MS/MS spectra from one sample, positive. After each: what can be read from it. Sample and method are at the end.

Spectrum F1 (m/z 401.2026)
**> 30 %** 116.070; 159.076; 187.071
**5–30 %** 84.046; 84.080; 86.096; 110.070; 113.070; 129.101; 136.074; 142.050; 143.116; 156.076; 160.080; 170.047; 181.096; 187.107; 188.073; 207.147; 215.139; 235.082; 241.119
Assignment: Likely formula C17H28N4O7 ([M+H]+, ion C17H29N4O7+). (p = 0.95). Retention 2.3 min.
Annotated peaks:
- 84.046: C4H6NO+
- 84.080: C5H10N+
- 86.096: C5H12N+
- 110.070: C5H8N3+
- 113.070: C5H9N2O+
- 116.070: C5H10NO2+
- 129.101: C6H13N2O+
- 142.050: C6H8NO3+
- 143.116: C7H15N2O+
- 156.076: C6H10N3O2+
- 159.076: C6H11N2O3+
- 170.047: C7H8NO4+
- 181.096: C9H13N2O2+
- 187.071: C7H11N2O4+
- 187.107: C8H15N2O3+
- 215.139: C10H19N2O3+
- 235.082: C9H15O7+
- 241.119: C11H17N2O4+

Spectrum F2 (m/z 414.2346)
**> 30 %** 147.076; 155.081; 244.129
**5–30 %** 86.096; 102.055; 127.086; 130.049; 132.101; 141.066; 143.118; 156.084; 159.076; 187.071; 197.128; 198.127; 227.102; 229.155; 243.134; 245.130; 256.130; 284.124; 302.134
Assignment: Likely formula C18H31N5O6 ([M+H]+, ion C18H32N5O6+). Likely class: Polypeptides. (p = 0.97). Retention 2.2 min.
Annotated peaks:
- 86.096: C5H12N+
- 102.055: C4H8NO2+
- 127.086: C6H11N2O+
- 130.049: C5H8NO3+
- 141.066: C6H9N2O2+
- 143.118: C7H15N2O+
- 147.076: C5H11N2O3+
- 155.081: C7H11N2O2+
- 159.076: C6H11N2O3+
- 187.071: C7H11N2O4+
- 197.128: C10H17N2O2+
- 198.127: C14H16N+
- 227.102: C10H15N2O4+
- 229.155: C11H21N2O3+
- 243.134: C11H19N2O4+
- 244.129: C10H18N3O4+
- 256.130: C11H18N3O4+
- 284.124: C12H18N3O5+
- 302.134: C12H20N3O6+

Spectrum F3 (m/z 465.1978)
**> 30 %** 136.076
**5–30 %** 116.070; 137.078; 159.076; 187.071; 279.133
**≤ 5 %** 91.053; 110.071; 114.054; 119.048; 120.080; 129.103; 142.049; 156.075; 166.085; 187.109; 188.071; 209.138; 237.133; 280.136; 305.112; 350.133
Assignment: Likely formula C21H28N4O8 ([M+H]+, ion C21H29N4O8+). (p = 0.97). Retention 2.5 min.
Annotated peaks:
- 116.070: C5H10NO2+
- 136.076: C8H10NO+
- 159.076: C6H11N2O3+
- 187.071: C7H11N2O4+

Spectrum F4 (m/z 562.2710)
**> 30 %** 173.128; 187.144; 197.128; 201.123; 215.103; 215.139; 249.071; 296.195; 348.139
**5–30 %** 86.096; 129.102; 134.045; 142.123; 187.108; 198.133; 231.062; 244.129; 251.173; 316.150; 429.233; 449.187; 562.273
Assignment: Likely formula C23H39N5O11 ([M+H]+, ion C23H40N5O11+). (p = 0.97). Retention 2.5 min.
Annotated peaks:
- 86.096: C5H12N+
- 129.102: C6H13N2O+
- 142.123: C8H16NO+
- 173.128: C8H17N2O2+
- 187.108: C8H15N2O3+
- 187.144: C9H19N2O2+
- 197.128: C10H17N2O2+
- 201.123: C9H17N2O3+
- 215.103: C9H15N2O4+
- 215.139: C10H19N2O3+
- 231.062: C8H11N2O6+
- 244.129: C10H18N3O4+
- 449.187: C17H29N4O10+
- 562.273: precursor

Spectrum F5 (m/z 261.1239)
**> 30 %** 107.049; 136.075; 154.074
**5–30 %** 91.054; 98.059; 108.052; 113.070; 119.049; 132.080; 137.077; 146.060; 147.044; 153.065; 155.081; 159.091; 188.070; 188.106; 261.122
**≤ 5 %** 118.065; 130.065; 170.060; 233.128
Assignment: C14H16N2O3, [M+H]+: cyclo(tyrosyl-prolyl) or an isomer (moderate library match). O=C1C(Cc2ccc(O)cc2)N=C(O)C2CCCN12. (Organic acids and derivatives / Carboxylic acids and derivatives). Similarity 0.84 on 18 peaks. Retention 2.4 min.
Annotated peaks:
- 91.054: C7H7+
- 98.059: C5H8NO+
- 107.049: C7H7O+
- 113.070: C5H9N2O+
- 118.065: C8H8N+
- 119.049: C8H7O+
- 136.075: C8H10NO+
- 147.044: C9H7O2+
- 153.065: C7H9N2O2+
- 155.081: C7H11N2O2+
- 188.106: C12H14NO+ loss of C2H3NO2
- 233.128: C13H17N2O2+ loss of CO
- 261.122: precursor

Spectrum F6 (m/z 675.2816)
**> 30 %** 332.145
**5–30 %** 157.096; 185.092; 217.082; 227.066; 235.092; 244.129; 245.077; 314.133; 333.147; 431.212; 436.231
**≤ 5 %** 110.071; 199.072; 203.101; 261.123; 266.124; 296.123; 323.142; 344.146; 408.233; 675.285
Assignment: Likely formula C27H42N6O14 ([M+H]+, ion C27H43N6O14+). Likely class: Polypeptides. (p = 0.96). Retention 2.2 min.
Annotated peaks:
- 110.071: C5H8N3+
- 157.096: C7H13N2O2+
- 185.092: C8H13N2O3+
- 244.129: C10H18N3O4+
- 675.285: precursor

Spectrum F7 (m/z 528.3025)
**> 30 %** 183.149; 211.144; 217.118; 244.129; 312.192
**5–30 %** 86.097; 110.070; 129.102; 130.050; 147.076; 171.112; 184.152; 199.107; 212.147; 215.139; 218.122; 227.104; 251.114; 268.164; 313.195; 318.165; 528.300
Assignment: Likely formula C24H41N5O8 ([M+H]+, ion C24H42N5O8+). Likely class: Polypeptides. (p = 0.93). Retention 2.5 min.
Annotated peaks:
- 86.097: C5H12N+
- 110.070: C5H8N3+
- 129.102: C6H13N2O+
- 130.050: C5H8NO3+
- 147.076: C5H11N2O3+
- 183.149: C10H19N2O+
- 199.107: C9H15N2O3+
- 211.144: C11H19N2O2+
- 215.139: C10H19N2O3+
- 217.118: C9H17N2O4+
- 227.104: C10H15N2O4+
- 244.129: C10H18N3O4+
- 528.300: precursor

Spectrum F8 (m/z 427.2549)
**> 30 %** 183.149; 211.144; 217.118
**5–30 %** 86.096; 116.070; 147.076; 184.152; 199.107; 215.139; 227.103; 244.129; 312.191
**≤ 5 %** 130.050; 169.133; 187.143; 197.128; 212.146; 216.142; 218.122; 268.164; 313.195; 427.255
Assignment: Likely formula C20H34N4O6 ([M+H]+, ion C20H35N4O6+). (p = 0.97). Retention 2.6 min.
Annotated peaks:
- 86.096: C5H12N+
- 116.070: C5H10NO2+
- 147.076: C5H11N2O3+
- 183.149: C10H19N2O+
- 187.143: C9H19N2O2+
- 199.107: C9H15N2O3+
- 211.144: C11H19N2O2+
- 215.139: C10H19N2O3+
- 217.118: C9H17N2O4+
- 227.103: C10H15N2O4+
- 244.129: C10H18N3O4+
- 268.164: C13H22N3O3+
- 312.191: C15H26N3O4+
- 427.255: precursor

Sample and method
Source given for the study: environmental samples
Mass spectrometer: maXis
Study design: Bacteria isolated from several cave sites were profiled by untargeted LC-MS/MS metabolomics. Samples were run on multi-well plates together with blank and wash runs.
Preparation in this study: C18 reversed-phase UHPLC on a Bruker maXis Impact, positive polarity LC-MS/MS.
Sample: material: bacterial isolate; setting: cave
Title: Cave Bacteria Metabolic Profiling
Tags: Cave Bacteria
